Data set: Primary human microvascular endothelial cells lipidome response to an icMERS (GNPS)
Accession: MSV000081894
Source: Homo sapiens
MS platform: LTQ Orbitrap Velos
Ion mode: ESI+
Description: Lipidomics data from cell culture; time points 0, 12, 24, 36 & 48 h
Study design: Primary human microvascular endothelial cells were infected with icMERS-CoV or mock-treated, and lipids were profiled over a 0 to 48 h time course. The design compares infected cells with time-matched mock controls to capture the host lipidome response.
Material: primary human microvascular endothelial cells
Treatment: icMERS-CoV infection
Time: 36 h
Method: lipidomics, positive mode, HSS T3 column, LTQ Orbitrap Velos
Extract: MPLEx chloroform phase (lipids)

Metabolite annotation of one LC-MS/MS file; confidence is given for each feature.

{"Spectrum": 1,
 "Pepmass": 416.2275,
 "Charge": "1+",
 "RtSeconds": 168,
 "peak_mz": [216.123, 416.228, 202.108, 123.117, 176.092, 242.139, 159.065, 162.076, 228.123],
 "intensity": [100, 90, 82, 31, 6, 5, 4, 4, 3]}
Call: Tentative composition C20H34NO8+. Confidence 0.51.
Peaks:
416.228 C20H34NO8+ precursor
242.139 C12H20NO4+ (loss of C8H14O4)
216.123 C10H18NO4+
202.108 C9H16NO4+
176.092 C7H14NO4+
162.076 C6H12NO4+
159.065 C7H11O4+
123.117 C9H15+

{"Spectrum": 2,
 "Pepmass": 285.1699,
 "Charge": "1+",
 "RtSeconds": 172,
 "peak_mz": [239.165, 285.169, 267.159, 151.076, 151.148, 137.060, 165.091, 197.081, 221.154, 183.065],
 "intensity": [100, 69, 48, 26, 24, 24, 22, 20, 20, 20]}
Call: Ion C15H25O5+, likely [M+H]+ of C15H24O5; structure open. Confidence 0.95.
Peaks:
285.169 C15H25O5+ precursor
267.159 C15H23O4+ (loss of H2O)
239.165 C14H23O3+ (loss of CH2O2)
221.154 C14H21O2+ (loss of CH2O2 + H2O)
197.081 C10H13O4+ (loss of C5H12O)
183.065 C9H11O4+ (loss of C6H14O)
165.091 C10H13O2+ (loss of C5H12O3)
151.148 C11H19+ (loss of C4H6O5)
151.076 C9H11O2+ (loss of C6H14O3)
137.060 C8H9O2+ (loss of C7H16O3)

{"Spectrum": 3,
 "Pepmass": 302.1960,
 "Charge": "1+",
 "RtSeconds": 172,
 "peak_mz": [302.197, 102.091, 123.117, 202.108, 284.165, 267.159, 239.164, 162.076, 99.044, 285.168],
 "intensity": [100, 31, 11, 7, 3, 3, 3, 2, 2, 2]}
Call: The ion is C15H28NO5+. Confidence 1.00.
Peaks:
302.197 C15H28NO5+ precursor
267.159 C15H23O4+ (loss of H2O + NH3)
239.164 C14H23O3+ (loss of CH5NO2)
202.108 C9H16NO4+ (loss of C6H12O)
162.076 C6H12NO4+ (loss of C9H16O)
123.117 C9H15+ (loss of C6H13NO5)
102.091 C5H12NO+
99.044 C5H7O2+

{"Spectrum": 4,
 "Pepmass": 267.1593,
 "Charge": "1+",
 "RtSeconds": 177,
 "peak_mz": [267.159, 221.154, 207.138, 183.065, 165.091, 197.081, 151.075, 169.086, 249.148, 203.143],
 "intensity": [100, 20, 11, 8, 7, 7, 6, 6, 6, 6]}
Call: The ion is C15H23O4+. Confidence 1.00.
Peaks:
267.159 C15H23O4+ precursor
249.148 C15H21O3+ (loss of H2O)
221.154 C14H21O2+ (loss of CH2O2)
207.138 C13H19O2+ (loss of C2H4O2)
203.143 C14H19O+ (loss of CH2O2 + H2O)
197.081 C10H13O4+ (loss of C5H10)
183.065 C9H11O4+ (loss of C6H12)
169.086 C9H13O3+ (loss of C6H10O)
165.091 C10H13O2+ (loss of C5H10O2)
151.075 C9H11O2+ (loss of C6H12O2)

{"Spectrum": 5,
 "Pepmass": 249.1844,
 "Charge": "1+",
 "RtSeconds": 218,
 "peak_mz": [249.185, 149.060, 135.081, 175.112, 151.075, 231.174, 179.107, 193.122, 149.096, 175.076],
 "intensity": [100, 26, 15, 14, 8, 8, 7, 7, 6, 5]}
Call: The ion is C16H25O2+. Confidence 1.00.
Peaks:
249.185 C16H25O2+ precursor
231.174 C16H23O+ (loss of H2O)
193.122 C12H17O2+ (loss of C4H8)
179.107 C11H15O2+ (loss of C5H10)
175.112 C12H15O+ (loss of C4H10O)
151.075 C9H11O2+ (loss of C7H14)
149.096 C10H13O+ (loss of C6H12O)
149.060 C9H9O2+ (loss of C7H16)
135.081 C9H11O+ (loss of C7H14O)

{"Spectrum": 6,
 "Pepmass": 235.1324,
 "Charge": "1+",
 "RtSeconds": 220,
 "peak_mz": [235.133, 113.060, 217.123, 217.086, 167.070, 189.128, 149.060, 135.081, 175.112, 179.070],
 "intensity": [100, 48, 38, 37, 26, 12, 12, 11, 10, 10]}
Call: Ion C14H19O3+, likely [M+H]+ of C14H18O3; structure open. Confidence 0.93.
Peaks:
235.133 C14H19O3+ precursor
217.123 C14H17O2+ (loss of H2O)
189.128 C13H17O+ (loss of CH2O2)
179.070 C10H11O3+ (loss of C4H8)
175.112 C12H15O+ (loss of C2H4O2)
167.070 C9H11O3+ (loss of C5H8)
149.060 C9H9O2+ (loss of C5H10O)
135.081 C9H11O+ (loss of C5H8O2)
113.060 C6H9O2+ (loss of C8H10O)

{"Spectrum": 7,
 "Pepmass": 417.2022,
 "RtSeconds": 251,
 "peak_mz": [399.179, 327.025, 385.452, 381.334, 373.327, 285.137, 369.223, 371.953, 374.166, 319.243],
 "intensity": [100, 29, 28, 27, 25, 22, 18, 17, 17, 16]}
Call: Unassigned.

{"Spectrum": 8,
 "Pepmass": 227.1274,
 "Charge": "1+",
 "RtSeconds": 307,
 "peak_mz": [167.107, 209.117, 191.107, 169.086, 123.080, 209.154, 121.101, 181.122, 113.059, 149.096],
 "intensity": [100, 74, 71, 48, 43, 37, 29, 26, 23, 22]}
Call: The ion is C12H19O4+. Confidence 0.99.
Peaks:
209.117 C12H17O3+ (loss of H2O)
191.107 C12H15O2+ (loss of 2 H2O)
181.122 C11H17O2+ (loss of CH2O2)
169.086 C9H13O3+ (loss of C3H6O)
167.107 C10H15O2+ (loss of C2H4O2)
149.096 C10H13O+ (loss of C2H6O3)
123.080 C8H11O+ (loss of C4H8O3)
121.101 C9H13+ (loss of C3H6O4)
113.059 C6H9O2+ (loss of C6H10O2)

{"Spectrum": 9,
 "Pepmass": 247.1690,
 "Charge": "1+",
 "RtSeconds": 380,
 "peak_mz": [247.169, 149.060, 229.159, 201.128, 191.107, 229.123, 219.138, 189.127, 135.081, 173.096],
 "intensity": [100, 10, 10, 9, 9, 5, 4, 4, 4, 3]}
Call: The ion is C16H23O2+. Confidence 1.00.
Peaks:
247.169 C16H23O2+ precursor
229.159 C16H21O+ (loss of H2O)
219.138 C14H19O2+ (loss of C2H4)
201.128 C14H17O+ (loss of C2H6O)
191.107 C12H15O2+ (loss of C4H8)
189.127 C13H17O+ (loss of C3H6O)
173.096 C12H13O+ (loss of C4H10O)
149.060 C9H9O2+ (loss of C7H14)
135.081 C9H11O+ (loss of C7H12O)

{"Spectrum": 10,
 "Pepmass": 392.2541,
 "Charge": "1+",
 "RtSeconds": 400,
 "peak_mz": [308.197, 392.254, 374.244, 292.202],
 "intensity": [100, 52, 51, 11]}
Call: The ion is C21H34N3O4+. Likely class: Benzene and substituted derivatives. Confidence 1.00.
Peaks:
392.254 C21H34N3O4+ precursor
374.244 C21H32N3O3+ (loss of H2O)
308.197 C16H26N3O3+ (loss of C5H8O)
292.202 C16H26N3O2+ (loss of C5H8O2)

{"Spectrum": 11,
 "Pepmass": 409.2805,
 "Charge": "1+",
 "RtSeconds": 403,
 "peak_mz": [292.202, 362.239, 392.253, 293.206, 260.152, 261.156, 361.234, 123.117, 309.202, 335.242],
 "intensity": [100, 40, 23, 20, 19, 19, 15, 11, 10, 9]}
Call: The ion is C21H37N4O4+. Another ion of the same compound would help confirm this. Confidence 0.93.
Peaks:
392.253 C21H34N3O4+ (loss of NH3)
292.202 C16H26N3O2+ (loss of C5H11NO2)
261.156 C10H21N4O4+ (loss of C11H16)
260.152 C15H20N2O2+•
123.117 C9H15+

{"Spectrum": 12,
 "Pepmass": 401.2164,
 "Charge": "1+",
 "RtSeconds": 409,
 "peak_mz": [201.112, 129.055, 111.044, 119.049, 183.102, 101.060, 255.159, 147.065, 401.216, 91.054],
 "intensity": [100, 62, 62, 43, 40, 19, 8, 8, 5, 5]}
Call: The ion is C20H33O8+. Confidence 1.00.
Peaks:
401.216 C20H33O8+ precursor
255.159 C14H23O4+ (loss of C6H10O4)
201.112 C10H17O4+
183.102 C10H15O3+
147.065 C6H11O4+
129.055 C6H9O3+
119.049 C8H7O+
111.044 C6H7O2+
101.060 C5H9O2+
91.054 C7H7+

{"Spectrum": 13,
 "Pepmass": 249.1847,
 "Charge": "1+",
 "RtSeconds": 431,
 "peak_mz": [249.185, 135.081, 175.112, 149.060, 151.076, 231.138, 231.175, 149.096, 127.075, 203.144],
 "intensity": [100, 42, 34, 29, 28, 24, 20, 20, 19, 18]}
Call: The ion is C16H25O2+. Confidence 1.00.
Peaks:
249.185 C16H25O2+ precursor
231.175 C16H23O+ (loss of H2O)
203.144 C14H19O+ (loss of C2H6O)
175.112 C12H15O+ (loss of C4H10O)
151.076 C9H11O2+ (loss of C7H14)
149.096 C10H13O+ (loss of C6H12O)
149.060 C9H9O2+ (loss of C7H16)
135.081 C9H11O+ (loss of C7H14O)
127.075 C7H11O2+ (loss of C9H14)

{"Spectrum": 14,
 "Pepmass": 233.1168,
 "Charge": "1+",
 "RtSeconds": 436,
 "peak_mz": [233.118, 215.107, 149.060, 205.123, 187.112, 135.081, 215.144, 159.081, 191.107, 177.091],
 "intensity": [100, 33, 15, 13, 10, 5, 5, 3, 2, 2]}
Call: The ion is C14H17O3+. Confidence 0.99.
Peaks:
233.118 C14H17O3+ precursor
215.107 C14H15O2+ (loss of H2O)
205.123 C13H17O2+ (loss of CO)
191.107 C12H15O2+ (loss of C2H2O)
187.112 C13H15O+ (loss of CH2O2)
177.091 C11H13O2+ (loss of C3H4O)
159.081 C11H11O+ (loss of C3H6O2)
149.060 C9H9O2+ (loss of C5H8O)
135.081 C9H11O+ (loss of C5H6O2)

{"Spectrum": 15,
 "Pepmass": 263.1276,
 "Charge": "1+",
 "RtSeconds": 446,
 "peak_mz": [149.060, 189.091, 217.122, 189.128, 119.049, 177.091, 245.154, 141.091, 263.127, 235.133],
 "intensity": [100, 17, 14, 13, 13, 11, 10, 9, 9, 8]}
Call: The ion is C15H19O4+. Confidence 1.00.
Peaks:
263.127 C15H19O4+ precursor
235.133 C14H19O3+ (loss of CO)
217.122 C14H17O2+ (loss of CH2O2)
189.128 C13H17O+ (loss of C2H2O3)
189.091 C12H13O2+ (loss of C3H6O2)
177.091 C11H13O2+ (loss of C4H6O2)
149.060 C9H9O2+ (loss of C6H10O2)
141.091 C8H13O2+ (loss of C7H6O2)
119.049 C8H7O+ (loss of C7H12O3)

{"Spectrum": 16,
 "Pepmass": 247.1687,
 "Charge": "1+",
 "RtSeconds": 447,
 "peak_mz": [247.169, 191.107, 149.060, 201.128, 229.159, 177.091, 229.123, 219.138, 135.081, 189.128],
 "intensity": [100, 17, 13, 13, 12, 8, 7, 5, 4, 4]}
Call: The ion is C16H23O2+. Confidence 1.00.
Peaks:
247.169 C16H23O2+ precursor
229.159 C16H21O+ (loss of H2O)
219.138 C14H19O2+ (loss of C2H4)
201.128 C14H17O+ (loss of C2H6O)
191.107 C12H15O2+ (loss of C4H8)
189.128 C13H17O+ (loss of C3H6O)
177.091 C11H13O2+ (loss of C5H10)
149.060 C9H9O2+ (loss of C7H14)
135.081 C9H11O+ (loss of C7H12O)

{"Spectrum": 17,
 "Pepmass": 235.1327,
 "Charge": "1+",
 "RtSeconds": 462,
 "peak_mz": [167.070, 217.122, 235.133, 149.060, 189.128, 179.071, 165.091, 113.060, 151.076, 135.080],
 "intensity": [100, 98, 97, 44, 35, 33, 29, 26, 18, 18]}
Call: The ion is C14H19O3+. Confidence 1.00.
Peaks:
235.133 C14H19O3+ precursor
217.122 C14H17O2+ (loss of H2O)
189.128 C13H17O+ (loss of CH2O2)
179.071 C10H11O3+ (loss of C4H8)
167.070 C9H11O3+ (loss of C5H8)
165.091 C10H13O2+ (loss of C4H6O)
151.076 C9H11O2+ (loss of C5H8O)
149.060 C9H9O2+ (loss of C5H10O)
135.080 C9H11O+ (loss of C5H8O2)
113.060 C6H9O2+ (loss of C8H10O)

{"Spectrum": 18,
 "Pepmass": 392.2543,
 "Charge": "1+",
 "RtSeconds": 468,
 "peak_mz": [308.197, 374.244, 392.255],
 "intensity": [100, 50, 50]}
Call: Ion C21H34N3O4+, likely [M+H]+ of C21H33N3O4; structure open. Likely class: Benzene and substituted derivatives. Confidence 0.99.
Chance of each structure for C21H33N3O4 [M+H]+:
CC(C)(C)C(=O)Nc1cc(NC(=O)C(C)(C)C)c(O)c(NC(=O)C(C)(C)C)c1 (in silico) (4%)
CC(C)CC(=O)Nc1cc(NC(=O)CC(C)C)c(O)c(NC(=O)CC(C)C)c1 (in silico) (4%)
CCCCC(=O)Nc1cc(NC(=O)CCCC)c(O)c(NC(=O)CCCC)c1 (in silico) (3%)
something else (89%)
Peaks:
392.255 C21H34N3O4+ precursor
374.244 C21H32N3O3+ (loss of H2O)
308.197 C16H26N3O3+ (loss of C5H8O)

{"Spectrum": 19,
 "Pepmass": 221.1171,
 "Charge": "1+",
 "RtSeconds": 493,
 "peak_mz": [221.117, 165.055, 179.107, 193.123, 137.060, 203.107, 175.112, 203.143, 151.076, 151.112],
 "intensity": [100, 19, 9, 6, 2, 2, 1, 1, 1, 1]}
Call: The ion is C13H17O3+. Confidence 1.00.
Peaks:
221.117 C13H17O3+ precursor
203.107 C13H15O2+ (loss of H2O)
193.123 C12H17O2+ (loss of CO)
179.107 C11H15O2+ (loss of C2H2O)
175.112 C12H15O+ (loss of CH2O2)
165.055 C9H9O3+ (loss of C4H8)
137.060 C8H9O2+ (loss of C5H8O)

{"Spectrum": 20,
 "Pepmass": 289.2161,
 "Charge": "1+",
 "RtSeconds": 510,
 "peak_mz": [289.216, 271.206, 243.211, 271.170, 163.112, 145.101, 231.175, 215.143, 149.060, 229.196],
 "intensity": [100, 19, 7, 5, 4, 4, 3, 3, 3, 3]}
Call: The ion is C19H29O2+. Confidence 1.00.
Peaks:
289.216 C19H29O2+ precursor
271.206 C19H27O+ (loss of H2O)
243.211 C18H27+ (loss of CH2O2)
231.175 C16H23O+ (loss of C3H6O)
229.196 C17H25+ (loss of C2H4O2)
215.143 C15H19O+ (loss of C4H10O)
163.112 C11H15O+ (loss of C8H14O)
149.060 C9H9O2+ (loss of C10H20)
145.101 C11H13+ (loss of C8H16O2)

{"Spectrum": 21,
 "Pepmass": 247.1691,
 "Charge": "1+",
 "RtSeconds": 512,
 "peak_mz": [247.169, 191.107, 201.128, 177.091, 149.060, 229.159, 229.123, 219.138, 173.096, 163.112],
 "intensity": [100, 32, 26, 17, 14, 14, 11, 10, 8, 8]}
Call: The ion is C16H23O2+. Confidence 1.00.
Peaks:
247.169 C16H23O2+ precursor
229.159 C16H21O+ (loss of H2O)
219.138 C14H19O2+ (loss of C2H4)
201.128 C14H17O+ (loss of C2H6O)
191.107 C12H15O2+ (loss of C4H8)
177.091 C11H13O2+ (loss of C5H10)
173.096 C12H13O+ (loss of C4H10O)
163.112 C11H15O+ (loss of C5H8O)
149.060 C9H9O2+ (loss of C7H14)

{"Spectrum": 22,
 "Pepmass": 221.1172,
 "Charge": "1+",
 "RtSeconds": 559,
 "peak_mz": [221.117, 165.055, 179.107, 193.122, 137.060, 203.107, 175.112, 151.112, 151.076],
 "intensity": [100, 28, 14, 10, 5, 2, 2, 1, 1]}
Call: The ion is C13H17O3+. Confidence 1.00.
Peaks:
221.117 C13H17O3+ precursor
203.107 C13H15O2+ (loss of H2O)
193.122 C12H17O2+ (loss of CO)
179.107 C11H15O2+ (loss of C2H2O)
175.112 C12H15O+ (loss of CH2O2)
165.055 C9H9O3+ (loss of C4H8)
151.112 C10H15O+ (loss of C3H2O2)
137.060 C8H9O2+ (loss of C5H8O)

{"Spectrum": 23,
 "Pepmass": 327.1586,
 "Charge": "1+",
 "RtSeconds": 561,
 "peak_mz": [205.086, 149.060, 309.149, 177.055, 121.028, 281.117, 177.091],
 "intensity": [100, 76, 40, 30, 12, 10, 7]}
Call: The ion is C20H23O4+. Likely class: Organooxygen compounds. Confidence 1.00.
Peaks:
309.149 C20H21O3+ (loss of H2O)
281.117 C18H17O3+ (loss of C2H6O)
205.086 C12H13O3+ (loss of C8H10O)
177.091 C11H13O2+ (loss of C9H10O2)
177.055 C10H9O3+ (loss of C10H14O)
149.060 C9H9O2+ (loss of C11H14O2)
121.028 C7H5O2+

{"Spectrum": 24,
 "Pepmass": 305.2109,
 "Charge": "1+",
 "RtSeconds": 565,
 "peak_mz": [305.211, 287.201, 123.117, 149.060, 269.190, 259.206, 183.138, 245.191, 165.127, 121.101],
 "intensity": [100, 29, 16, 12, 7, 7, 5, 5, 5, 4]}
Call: The ion is C19H29O3+. Confidence 1.00.
Peaks:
305.211 C19H29O3+ precursor
287.201 C19H27O2+ (loss of H2O)
269.190 C19H25O+ (loss of 2 H2O)
259.206 C18H27O+ (loss of CH2O2)
245.191 C17H25O+ (loss of C2H4O2)
183.138 C11H19O2+ (loss of C8H10O)
165.127 C11H17O+ (loss of C8H12O2)
149.060 C9H9O2+ (loss of C10H20O)
123.117 C9H15+ (loss of C10H14O3)
121.101 C9H13+ (loss of C10H16O3)

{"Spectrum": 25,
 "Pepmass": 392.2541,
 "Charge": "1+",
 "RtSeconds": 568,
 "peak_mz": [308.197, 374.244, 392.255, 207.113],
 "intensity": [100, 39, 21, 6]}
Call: The ion is C21H34N3O4+. Likely class: Benzene and substituted derivatives. Confidence 1.00.
Peaks:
392.255 C21H34N3O4+ precursor
374.244 C21H32N3O3+ (loss of H2O)
308.197 C16H26N3O3+ (loss of C5H8O)
207.113 C11H15N2O2+ (loss of C10H19NO2)

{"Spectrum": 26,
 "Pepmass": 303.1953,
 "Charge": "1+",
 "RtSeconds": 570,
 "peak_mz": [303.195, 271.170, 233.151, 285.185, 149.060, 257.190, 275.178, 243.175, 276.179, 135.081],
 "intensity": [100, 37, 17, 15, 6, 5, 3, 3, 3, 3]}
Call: Ion C19H27O3+, likely [M+H]+ of C19H26O3; structure open. Confidence 0.93.
Peaks:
303.195 C19H27O3+ precursor
285.185 C19H25O2+ (loss of H2O)
271.170 C18H23O2+ (loss of CH4O)
257.190 C18H25O+ (loss of CH2O2)
243.175 C17H23O+ (loss of C2H4O2)
149.060 C9H9O2+ (loss of C10H18O)
135.081 C9H11O+ (loss of C10H16O2)

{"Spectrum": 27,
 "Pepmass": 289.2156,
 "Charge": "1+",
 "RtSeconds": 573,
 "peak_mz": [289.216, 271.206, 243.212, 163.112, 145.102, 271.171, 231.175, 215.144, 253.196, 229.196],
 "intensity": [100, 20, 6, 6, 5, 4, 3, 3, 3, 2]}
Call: The ion is C19H29O2+. Confidence 1.00.
Peaks:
289.216 C19H29O2+ precursor
271.206 C19H27O+ (loss of H2O)
253.196 C19H25+ (loss of 2 H2O)
243.212 C18H27+ (loss of CH2O2)
231.175 C16H23O+ (loss of C3H6O)
229.196 C17H25+ (loss of C2H4O2)
215.144 C15H19O+ (loss of C4H10O)
163.112 C11H15O+ (loss of C8H14O)
145.102 C11H13+ (loss of C8H16O2)

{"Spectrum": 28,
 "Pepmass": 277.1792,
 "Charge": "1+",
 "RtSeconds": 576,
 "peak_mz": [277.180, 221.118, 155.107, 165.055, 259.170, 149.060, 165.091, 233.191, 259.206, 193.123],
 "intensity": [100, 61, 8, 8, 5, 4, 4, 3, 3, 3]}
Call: The ion is C17H25O3+. Confidence 1.00.
Peaks:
277.180 C17H25O3+ precursor
259.170 C17H23O2+ (loss of H2O)
233.191 C16H25O+ (loss of CO2)
221.118 C13H17O3+ (loss of C4H8)
193.123 C12H17O2+ (loss of C5H8O)
165.091 C10H13O2+ (loss of C7H12O)
165.055 C9H9O3+ (loss of C8H16)
155.107 C9H15O2+ (loss of C8H10O)
149.060 C9H9O2+ (loss of C8H16O)

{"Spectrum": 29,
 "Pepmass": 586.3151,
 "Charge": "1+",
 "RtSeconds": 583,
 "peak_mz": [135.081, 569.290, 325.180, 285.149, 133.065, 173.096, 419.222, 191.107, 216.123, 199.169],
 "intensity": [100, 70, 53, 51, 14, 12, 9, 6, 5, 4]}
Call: The ion is C36H44NO6+. Likely class: Benzene and substituted derivatives. Confidence 0.98.
Peaks:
569.290 C36H41O6+ (loss of NH3)
419.222 C27H31O4+ (loss of C9H13NO2)
325.180 C21H25O3+
285.149 C18H21O3+
216.123 C10H18NO4+
199.169 C12H23O2+
191.107 C12H15O2+
173.096 C12H13O+
135.081 C9H11O+
133.065 C9H9O+

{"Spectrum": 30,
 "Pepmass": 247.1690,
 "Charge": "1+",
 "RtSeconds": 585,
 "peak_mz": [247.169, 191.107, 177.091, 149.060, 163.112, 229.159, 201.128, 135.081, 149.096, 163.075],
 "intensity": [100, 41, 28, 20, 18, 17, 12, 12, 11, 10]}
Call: Ion C16H23O2+, likely [M+H]+ of C16H22O2; structure open. Confidence 0.93.
Peaks:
247.169 C16H23O2+ precursor
229.159 C16H21O+ (loss of H2O)
201.128 C14H17O+ (loss of C2H6O)
191.107 C12H15O2+ (loss of C4H8)
177.091 C11H13O2+ (loss of C5H10)
163.112 C11H15O+ (loss of C5H8O)
163.075 C10H11O2+ (loss of C6H12)
149.096 C10H13O+ (loss of C6H10O)
149.060 C9H9O2+ (loss of C7H14)
135.081 C9H11O+ (loss of C7H12O)
